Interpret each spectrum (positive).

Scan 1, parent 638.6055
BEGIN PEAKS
{283.2629, 100%} [C18H35O2+]
{311.2941, 100%} [C20H39O2+]
{638.6084, 31%} [C40H80NO4+ precursor]
END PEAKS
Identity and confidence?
The ion is C40H80NO4+. RT = 23.8 min

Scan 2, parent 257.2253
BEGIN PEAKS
{93.0695, 1%} [C7H9+ (loss of C12H20)]
{95.0851, 4%} [C7H11+ (loss of C12H18)]
{105.0695, 1%} [C8H9+ (loss of C11H20)]
{107.0851, 2%} [C8H11+ (loss of C11H18)]
{109.1009, 4%} [C8H13+ (loss of C11H16)]
{119.0854, 1%} [C9H11+ (loss of C10H18)]
{121.1009, 3%} [C9H13+ (loss of C10H16)]
{123.1167, 2%} [C9H15+ (loss of C10H14)]
{133.1010, 2%} [C10H13+ (loss of C9H16)]
{135.1167, 7%} [C10H15+ (loss of C9H14)]
{147.1167, 11%} [C11H15+ (loss of C8H14)]
{149.1323, 6%} [C11H17+ (loss of C8H12)]
{159.1167, 1%} [C12H15+ (loss of C7H14)]
{161.1323, 11%} [C12H17+ (loss of C7H12)]
{163.1480, 2%} [C12H19+ (loss of C7H10)]
{173.1321, 1%} [C13H17+ (loss of C6H12)]
{175.1479, 9%} [C13H19+ (loss of C6H10)]
{187.1479, 2%} [C14H19+ (loss of C5H10)]
{189.1635, 1%} [C14H21+ (loss of C5H8)]
{201.1635, 5%} [C15H21+ (loss of C4H8)]
{215.1792, 1%} [C16H23+ (loss of C3H6)]
{257.2260, 100%} [C19H29+ precursor]
END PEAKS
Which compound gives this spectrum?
The ion is C19H29+. Likely class: Steroids and steroid derivatives. RT = 28.6 min

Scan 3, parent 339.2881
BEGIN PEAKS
{93.0695, 5%} [C7H9+]
{95.0852, 18%} [C7H11+]
{97.0644, 3%} [C6H9O+]
{97.1008, 15%} [C7H13+]
{107.0852, 6%} [C8H11+]
{109.1009, 13%} [C8H13+]
{111.0802, 3%} [C7H11O+]
{111.1165, 6%} [C8H15+]
{121.1010, 16%} [C9H13+]
{123.1166, 6%} [C9H15+]
{125.0959, 3%} [C8H13O+]
{135.1167, 16%} [C10H15+]
{137.1323, 2%} [C10H17+]
{139.1116, 3%} [C9H15O+]
{149.1323, 8%} [C11H17+ (loss of C10H22O3)]
{151.1481, 2%} [C11H19+ (loss of C10H20O3)]
{153.1270, 3%} [C10H17O+ (loss of C11H22O2)]
{163.1481, 4%} [C12H19+ (loss of C9H20O3)]
{177.1636, 2%} [C13H21+ (loss of C8H18O3)]
{247.2416, 6%} [C18H31+ (loss of C3H8O3)]
{265.2523, 7%} [C18H33O+ (loss of C3H6O2)]
{339.2887, 100%} [C21H39O3+ precursor]
END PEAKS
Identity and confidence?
The ion is C21H39O3+. RT = 23.4 min

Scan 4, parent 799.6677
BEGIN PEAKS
{184.0720, 100%} [C5H15NO4P+]
{738.6987, 2%}
{739.7341, 22%}
{740.7341, 9%}
{781.8248, 20%}
END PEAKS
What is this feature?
[M+H]+ of SM 41:2;O2, C46H91N2O6P (rule-based lipid annotation). Only the total of carbons and double bonds is known. RT = 23.1 min

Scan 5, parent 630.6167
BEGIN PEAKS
{252.2685, 14%} [C17H34N+]
{264.2679, 100%} [C18H34N+]
{265.2714, 11%}
{282.2787, 23%} [C18H36NO+]
{283.2820, 2%}
END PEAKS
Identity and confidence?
Fragments are those of a ceramide. Mass fits Cer 18:1;O2/24:1, C42H81NO3, as [M+H-H2O]+. Double-bond positions are not determined. RT = 24.5 min

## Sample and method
MS platform: LTQ Velos ETD
Method: LC-MS/MS lipidomics positive mode
Run type: pooled QC
Study: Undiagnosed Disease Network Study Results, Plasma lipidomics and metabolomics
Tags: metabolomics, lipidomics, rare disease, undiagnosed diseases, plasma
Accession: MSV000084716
